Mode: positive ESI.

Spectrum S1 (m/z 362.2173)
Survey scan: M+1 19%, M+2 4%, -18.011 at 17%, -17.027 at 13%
362.2189: 54 precursor; 345.1909: 15 C17H29O7+ (loss of NH3); 169.0860: 13 C9H13O3+; 157.0853: 26 C8H13O3+; 141.0910: 9 C8H13O2+; 139.0756: 9 C8H11O2+; 137.0958: 11 C9H13O+; 131.0698: 13 C6H11O3+; 127.0750: 9 C7H11O2+; 123.0802: 40; 121.1011: 11; 115.0747: 20 C6H11O2+; 113.0595: 39 C6H9O2+; 111.0802: 36 C7H11O+; 109.1008: 18 C8H13+; 109.0648: 14 C7H9O+; 101.0596: 32 C5H9O2+; 99.0439: 100 C5H7O2+; 97.0647: 76 C6H9O+; 95.0854: 24 C7H11+; 95.0489: 11 C6H7O+; 93.0697: 12 C7H9+; 85.0647: 19 C5H9O+; 84.0805: 17; 83.0856: 10 C6H11+; 81.0699: 12 C6H9+; 79.0540: 10 C6H7+; 73.0648: 16 C4H9O+; 72.0808: 10; 71.0491: 20 C4H7O+; 69.0697: 29 C5H9+; 67.0541: 17 C5H7+; 59.0493: 19 C3H7O+; 57.0700: 9 C4H9+; 57.0336: 21 C3H5O+; 55.0544: 21 C4H7+
Call: Composition C17H32NO7+; not identified further. Confidence 0.98. RT 6.8 min. CE 32.

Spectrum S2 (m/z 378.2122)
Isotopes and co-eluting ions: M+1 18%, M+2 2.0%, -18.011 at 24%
378.2119: 100 precursor; 301.0066: 6; 300.9675: 7; 248.1501: 7 C11H22NO5+; 141.0905: 10 C8H13O2+; 131.0699: 10 C6H11O3+; 123.0799: 21; 115.0752: 21 C6H11O2+; 113.0595: 23 C6H9O2+; 111.0805: 15 C7H11O+; 111.0442: 7 C6H7O2+; 109.1009: 9 C8H13+; 109.0645: 9 C7H9O+; 101.0596: 17 C5H9O2+; 99.0801: 7 C6H11O+; 99.0439: 41 C5H7O2+; 97.0646: 45 C6H9O+; 95.0855: 17 C7H11+; 95.0489: 8 C6H7O+; 89.0595: 7 C4H9O2+; 87.0439: 8 C4H7O2+; 85.0647: 17 C5H9O+; 83.0853: 8 C6H11+; 83.0491: 8 C5H7O+; 81.0696: 8 C6H9+; 79.0540: 8 C6H7+; 73.0646: 12 C4H9O+; 71.0854: 7 C5H11+; 71.0491: 22 C4H7O+; 69.0697: 16 C5H9+; 69.0334: 8 C4H5O+; 67.0541: 12 C5H7+; 59.0492: 18 C3H7O+; 57.0700: 10 C4H9+; 57.0336: 26 C3H5O+; 55.0543: 15 C4H7+
Call: Composition C17H32NO8+; not identified further. Confidence 0.91. RT 6.8 min. CE 32.
Possible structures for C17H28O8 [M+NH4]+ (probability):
  12% C(OCC(COCC1CO1)(COCC1CO1)COCC1CO1)C1CO1
  88% something else

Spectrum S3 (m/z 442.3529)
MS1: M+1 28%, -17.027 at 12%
425.3210: 8; 407.3120: 8 C25H43O4+ (loss of H2O + NH3); 326.2773: 4; 325.2733: 62 C20H37O3+; 239.2363: 15 C16H31O+; 169.0855: 31 C9H13O3+; 151.0751: 100 C9H11O2+; 127.0751: 23 C7H11O2+; 123.1165: 10; 123.0802: 14; 111.0438: 5 C6H7O2+; 109.1010: 14 C8H13+; 109.0646: 34 C7H9O+; 99.0440: 5 C5H7O2+; 97.1009: 8 C7H13+; 97.0647: 6 C6H9O+; 95.0854: 23 C7H11+; 87.0439: 19 C4H7O2+; 85.1010: 11 C6H13+; 83.0854: 12 C6H11+; 83.0490: 18 C5H7O+; 81.0698: 19 C6H9+; 71.0854: 21 C5H11+; 71.0490: 5 C4H7O+; 69.0697: 10 C5H9+; 67.0542: 8 C5H7+; 57.0700: 24 C4H9+; 55.0544: 5 C4H7+
Call: Likely formula C25H44O5 ([M+NH4]+, ion C25H48NO5+). Confidence 0.98. RT 6.8 min. CE 32.

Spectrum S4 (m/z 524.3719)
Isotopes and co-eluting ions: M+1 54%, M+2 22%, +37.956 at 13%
524.3693: 100 precursor; 506.3590: 10 C26H53NO6P+ (loss of H2O); 184.0729: 100 C5H15NO4P+; 151.1476: 5 C11H19+; 124.9995: 12 C2H6O4P+; 123.1165: 7; 109.1010: 11 C8H13+; 104.1068: 79 C5H14NO+; 97.1011: 4 C7H13+; 95.0853: 9 C7H11+; 86.0963: 28 C5H12N+; 83.0854: 6 C6H11+; 81.0697: 6 C6H9+; 72.0807: 6 C4H10N+; 69.0697: 10 C5H9+; 60.0809: 11 C3H10N+; 57.0701: 5 C4H9+
Call: lysophosphatidylcholine; LPC 18:0; C26H54NO7P; [M+H]+. Branching and the place of the chain on the backbone are not determined. RT 6.8 min. CE 32.

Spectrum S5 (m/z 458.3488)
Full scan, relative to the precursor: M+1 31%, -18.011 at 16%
441.3202: 19 C25H45O6+ (loss of NH3); 423.3039: 5; 402.2258: 8; 399.3364: 5; 325.2733: 16 C20H37O3+; 239.2363: 10 C16H31O+; 167.0699: 10 C9H11O3+; 167.0523: 9; 151.1483: 5 C11H19+; 127.0209: 5; 125.0593: 8 C7H9O2+; 125.0419: 4; 123.1165: 10; 123.0800: 5; 111.0439: 6 C6H7O2+; 109.1010: 16 C8H13+; 109.0645: 7 C7H9O+; 99.0438: 7 C5H7O2+; 97.1010: 8 C7H13+; 97.0647: 9 C6H9O+; 95.0853: 21 C7H11+; 95.0490: 7 C6H7O+; 87.0323: 8; 86.0316: 27; 85.1011: 10 C6H13+; 85.0283: 100 C4H5O2+; 83.0854: 12 C6H11+; 83.0490: 5 C5H7O+; 81.0697: 14 C6H9+; 71.0854: 16 C5H11+; 69.0698: 14 C5H9+; 67.0542: 7 C5H7+; 60.0808: 13 C3H10N+; 57.0700: 21 C4H9+; 55.0544: 5 C4H7+
Call: Fragments are those of a acylcarnitine. Mass fits CAR 18:1;O2, C25H47NO6, as [M+H]+. RT 6.8 min. CE 32.

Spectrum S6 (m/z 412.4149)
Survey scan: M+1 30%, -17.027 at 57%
395.3886: 100 C26H51O2+ (loss of NH3); 336.2895: 42; 319.2627: 5; 294.2792: 16; 265.2529: 7; 165.1636: 5 C12H21+; 151.1479: 10 C11H19+; 149.1319: 4 C11H17+; 149.0741: 59; 139.0387: 12; 137.1322: 9 C10H17+; 135.1167: 6 C10H15+; 132.0475: 16; 131.0635: 12; 125.1321: 7 C9H17+; 123.1167: 17; 121.1009: 9; 114.0368: 4; 111.1167: 14 C8H15+; 109.1010: 28 C8H13+; 107.0857: 6 C8H11+; 102.0371: 18; 97.1011: 20 C7H13+; 95.0853: 27 C7H11+; 85.1008: 5 C6H13+; 85.0645: 5 C5H9O+; 83.0854: 24 C6H11+; 81.0698: 17 C6H9+; 78.0371: 13; 72.0443: 18; 71.0854: 9 C5H11+; 69.0698: 45 C5H9+; 67.0542: 9 C5H7+; 61.0105: 4; 57.0699: 12 C4H9+; 55.0543: 10 C4H7+
Call: Likely formula C26H50O2 ([M+NH4]+, ion C26H54NO2+). Confidence 0.90. RT 6.8 min. CE 32.

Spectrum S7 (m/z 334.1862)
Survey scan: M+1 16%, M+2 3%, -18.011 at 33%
334.1855: 69 precursor; 317.1582: 11 C15H25O7+ (loss of NH3); 299.1470: 8 C15H23O6+ (loss of H2O + NH3); 171.1012: 14 C9H15O3+; 169.0855: 25 C9H13O3+; 167.0700: 13 C9H11O3+; 157.0851: 8 C8H13O3+; 155.1059: 9 C9H15O2+; 149.0593: 22 C9H9O2+; 131.0700: 29 C6H11O3+; 127.0748: 9 C7H11O2+; 125.0591: 11 C7H9O2+; 123.1160: 9; 123.0803: 22; 115.0752: 34 C6H11O2+; 113.0594: 56 C6H9O2+; 111.0802: 22 C7H11O+; 111.0440: 15 C6H7O2+; 109.1012: 19 C8H13+; 109.0645: 28 C7H9O+; 101.0596: 50 C5H9O2+; 99.0803: 9 C6H11O+; 99.0440: 28 C5H7O2+; 97.0646: 100 C6H9O+; 95.0853: 32 C7H11+; 93.0697: 14 C7H9+; 85.0644: 9 C5H9O+; 81.0698: 14 C6H9+; 79.0540: 9 C6H7+; 73.0646: 11 C4H9O+; 71.0489: 12 C4H7O+; 69.0698: 23 C5H9+; 67.0540: 12 C5H7+; 59.0492: 20 C3H7O+; 57.0337: 15 C3H5O+; 55.0544: 14 C4H7+
Call: Likely formula C15H24O7 ([M+NH4]+, ion C15H28NO7+). Confidence 0.90. RT 6.8 min. CE 32.

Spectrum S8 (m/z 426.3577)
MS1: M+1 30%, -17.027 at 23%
151.0751: 6 C9H11O2+; 135.0800: 100 C9H11O+; 109.0647: 5 C7H9O+; 107.0853: 9 C8H11+; 95.0852: 4 C7H11+; 95.0490: 31 C6H7O+
Call: Likely formula C25H44O4 ([M+NH4]+, ion C25H48NO4+). Confidence 0.92. RT 6.8 min. CE 32.

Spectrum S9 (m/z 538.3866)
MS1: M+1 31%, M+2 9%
538.3851: 100 precursor; 521.4579: 14; 520.3734: 10 C27H55NO6P+ (loss of H2O); 503.4472: 13; 485.4361: 4; 184.0728: 90 C5H15NO4P+; 137.1320: 5 C10H17+; 137.0956: 4 C9H13O+; 124.9995: 12 C2H6O4P+; 123.1163: 8; 123.0800: 7; 121.1007: 5; 111.1167: 4 C8H15+; 109.1009: 12 C8H13+; 107.0855: 4 C8H11+; 104.1068: 75 C5H14NO+; 97.1010: 5 C7H13+; 95.0854: 11 C7H11+; 86.0962: 28 C5H12N+; 83.0853: 7 C6H11+; 81.0697: 8 C6H9+; 71.0853: 5 C5H11+; 69.0697: 12 C5H9+; 67.0543: 4 C5H7+; 60.0808: 9 C3H10N+; 57.0699: 6 C4H9+
Call: Fragments are those of a lysophosphatidylcholine. Mass fits LPC 19:0, C27H56NO7P, as [M+H]+. RT 6.8 min. CE 32.

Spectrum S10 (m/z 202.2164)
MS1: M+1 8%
202.2160: 100 precursor; 184.2056: 4 C12H26N+ (loss of H2O); 142.1588: 80 C9H20N+ (loss of C3H8O); 100.1120: 7 C6H14N+
Call: Composition C12H28NO+; not identified further. Confidence 1.00. RT 6.8 min. CE 32.

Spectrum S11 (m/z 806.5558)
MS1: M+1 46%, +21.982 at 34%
806.5552: 16 precursor; 184.0728: 100 C5H15NO4P+; 124.9995: 10 C2H6O4P+; 86.0962: 18 C5H12N+
Call: Composition C42H81NO11P+; not identified further. Confidence 0.96. RT 6.8 min. CE 32.

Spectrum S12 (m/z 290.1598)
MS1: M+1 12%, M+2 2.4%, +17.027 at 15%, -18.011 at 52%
290.1580: 41 precursor; 273.1332: 50 C13H21O6+ (loss of NH3); 255.1231: 20 C13H19O5+ (loss of H2O + NH3); 241.1071: 5 C12H17O5+ (loss of CH7NO); 237.1115: 7 C13H17O4+ (loss of 2 H2O + NH3); 227.1274: 40 C12H19O4+ (loss of CH5NO2); 213.1111: 5 C11H17O4+ (loss of C2H7NO2); 209.1165: 7 C12H17O3+ (loss of CH7NO3); 191.1059: 6 C12H15O2+ (loss of CH9NO4); 185.1170: 19 C10H17O3+; 171.1016: 5 C9H15O3+; 169.0855: 100 C9H13O3+; 167.1063: 19 C10H15O2+; 149.0961: 5 C10H13O+; 139.1117: 16 C9H15O+; 137.0955: 6 C9H13O+; 127.0750: 28 C7H11O2+; 125.0957: 6 C8H13O+; 123.1166: 6; 123.0802: 19; 121.1009: 17; 115.0752: 7 C6H11O2+; 113.0594: 9 C6H9O2+; 111.0805: 6 C7H11O+; 111.0439: 18 C6H7O2+; 109.1012: 7 C8H13+; 109.0645: 24 C7H9O+; 101.0596: 30 C5H9O2+; 99.0804: 9 C6H11O+; 99.0438: 10 C5H7O2+; 97.0647: 16 C6H9O+; 95.0854: 10 C7H11+; 85.0646: 5 C5H9O+; 81.0696: 5 C6H9+; 67.0542: 5 C5H7+; 59.0491: 5 C3H7O+
Call: Composition C13H24NO6+; not identified further. Confidence 0.98. RT 6.8 min. CE 32.

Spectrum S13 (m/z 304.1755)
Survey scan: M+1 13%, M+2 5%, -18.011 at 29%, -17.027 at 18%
304.1771: 43 precursor; 287.1490: 82 C14H23O6+ (loss of NH3); 269.1380: 69 C14H21O5+ (loss of H2O + NH3); 209.1176: 25 C12H17O3+ (loss of C2H9NO3); 185.1168: 51 C10H17O3+; 169.0857: 100 C9H13O3+; 167.1067: 41 C10H15O2+; 149.0959: 25 C10H13O+; 141.0909: 32 C8H13O2+; 139.1117: 31 C9H15O+; 127.0747: 62 C7H11O2+; 123.1162: 31; 123.0801: 65; 121.1011: 58; 115.0752: 32 C6H11O2+; 113.0595: 67 C6H9O2+; 111.0802: 46 C7H11O+; 111.0439: 36 C6H7O2+; 109.1010: 24 C8H13+; 109.0645: 65 C7H9O+; 107.0854: 26 C8H11+; 103.0389: 24 C4H7O3+; 101.0595: 59 C5H9O2+; 99.0804: 23 C6H11O+; 99.0440: 79 C5H7O2+; 97.0647: 80 C6H9O+; 95.0857: 43 C7H11+; 95.0491: 29 C6H7O+; 93.0699: 32 C7H9+; 91.0537: 42 C7H7+; 81.0696: 40 C6H9+; 71.0490: 31 C4H7O+; 69.0699: 31 C5H9+; 59.0493: 29 C3H7O+; 57.0336: 27 C3H5O+; 55.0544: 24 C4H7+
Call: Likely formula C14H22O6 ([M+NH4]+, ion C14H26NO6+). Confidence 0.96. RT 6.9 min. CE 32.

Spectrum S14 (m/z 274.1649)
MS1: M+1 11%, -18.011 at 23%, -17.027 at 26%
274.1630: 22 precursor; 257.1732: 9; 257.1381: 75 C13H21O5+ (loss of NH3); 239.1630: 10; 239.1273: 100 C13H19O4+ (loss of H2O + NH3); 221.1167: 38 C13H17O3+ (loss of 2 H2O + NH3); 211.1323: 38 C12H19O3+ (loss of CH5NO2); 203.1060: 10 C13H15O2+ (loss of H9NO3); 199.0967: 12 C10H15O4+ (loss of C3H9NO); 197.1170: 38 C11H17O3+ (loss of C2H7NO2); 193.1219: 54 C12H17O2+ (loss of CH7NO3); 179.1061: 14 C11H15O2+ (loss of C2H9NO3); 175.1114: 16 C12H15O+ (loss of CH9NO4); 169.1219: 15 C10H17O2+; 169.0851: 7 C9H13O3+; 155.1066: 7 C9H15O2+; 151.1116: 17 C10H15O+; 147.1164: 11 C11H15+; 137.0957: 9 C9H13O+; 127.1114: 16 C8H15O+; 123.1165: 11; 123.0803: 13; 121.1010: 16; 119.0851: 7 C9H11+; 113.0595: 51 C6H9O2+; 111.0803: 33 C7H11O+; 111.0438: 29 C6H7O2+; 109.1009: 29 C8H13+; 109.0644: 14 C7H9O+; 107.0854: 7 C8H11+; 101.0596: 37 C5H9O2+; 99.0802: 9 C6H11O+; 99.0438: 10 C5H7O2+; 97.0646: 16 C6H9O+; 95.0853: 13 C7H11+; 59.0492: 8 C3H7O+
Call: Composition C13H24NO5+; not identified further. Confidence 1.00. RT 6.9 min. CE 32.

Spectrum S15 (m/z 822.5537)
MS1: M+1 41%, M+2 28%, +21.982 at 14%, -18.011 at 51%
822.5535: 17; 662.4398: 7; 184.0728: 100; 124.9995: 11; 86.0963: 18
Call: Not annotated. RT 6.9 min. CE 32.

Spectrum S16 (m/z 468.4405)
451.4139: 79 C29H55O3+ (loss of NH3); 450.3336: 41; 433.4037: 80 C29H53O2+ (loss of H2O + NH3); 425.3018: 57; 415.3924: 12 C29H51O+ (loss of 2 H2O + NH3); 409.3298: 12; 328.0826: 11; 191.1799: 11 C14H23+; 151.1479: 37 C11H19+; 151.0750: 31 C9H11O2+; 149.1326: 18 C11H17+; 137.1323: 30 C10H17+; 137.0594: 28 C8H9O2+; 125.1321: 18 C9H17+; 125.0961: 12 C8H13O+; 123.1166: 53; 121.1010: 17; 111.1166: 34 C8H15+; 109.1009: 90 C8H13+; 109.0647: 11 C7H9O+; 107.0857: 13 C8H11+; 98.9841: 19; 97.1011: 45 C7H13+; 95.0854: 51 C7H11+; 85.1010: 20 C6H13+; 85.0283: 65 C4H5O2+; 83.0854: 64 C6H11+; 81.0698: 34 C6H9+; 75.0440: 30 C3H7O2+; 71.0854: 38 C5H11+; 69.0698: 77 C5H9+; 67.0542: 11 C5H7+; 62.0601: 100; 57.0700: 39 C4H9+; 57.0337: 12 C3H5O+; 55.0544: 21 C4H7+
Call: Composition C29H58NO3+; not identified further. Confidence 1.00. RT 6.9 min. CE 32.

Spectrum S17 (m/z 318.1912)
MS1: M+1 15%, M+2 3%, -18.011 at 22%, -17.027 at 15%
318.1905: 62 precursor; 301.1640: 42 C15H25O6+ (loss of NH3); 300.9805: 11; 283.1548: 24 C15H23O5+ (loss of H2O + NH3); 225.1115: 9 C12H17O4+ (loss of C3H11NO2); 183.1007: 10 C10H15O3+; 169.0858: 16 C9H13O3+; 165.0904: 9 C10H13O2+; 157.0859: 37 C8H13O3+; 155.1063: 10 C9H15O2+; 143.0697: 8 C7H11O3+; 141.0904: 13 C8H13O2+; 137.0956: 20 C9H13O+; 125.0591: 11 C7H9O2+; 123.0802: 31; 121.1009: 11; 115.0751: 43 C6H11O2+; 113.0594: 46 C6H9O2+; 111.0801: 16 C7H11O+; 111.0438: 14 C6H7O2+; 109.1011: 18 C8H13+; 109.0648: 19 C7H9O+; 107.0853: 10 C8H11+; 101.0595: 40 C5H9O2+; 99.0439: 97 C5H7O2+; 97.0646: 100 C6H9O+; 95.0855: 25 C7H11+; 95.0489: 13 C6H7O+; 93.0696: 9 C7H9+; 83.0853: 8 C6H11+; 81.0697: 12 C6H9+; 69.0699: 21 C5H9+; 67.0542: 10 C5H7+; 59.0493: 16 C3H7O+; 57.0335: 9 C3H5O+; 55.0543: 14 C4H7+
Call: Likely formula C15H24O6 ([M+NH4]+, ion C15H28NO6+). Confidence 0.94. RT 6.9 min. CE 32.

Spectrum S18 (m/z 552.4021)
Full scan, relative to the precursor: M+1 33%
552.4009: 38 precursor; 184.0728: 100 C5H15NO4P+; 124.9995: 10 C2H6O4P+; 104.1068: 13 C5H14NO+; 86.0962: 18 C5H12N+; 60.0808: 5 C3H10N+
Call: Level 3: LPC 20:0 | C28H58NO7P | [M+H]+. RT 6.9 min. CE 32.

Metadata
Species: Mus musculus
Mass spectrometer: Thermo Q Exactive HF hybrid Orbitrap
Medium: standard chow diet
Material: liver
Project: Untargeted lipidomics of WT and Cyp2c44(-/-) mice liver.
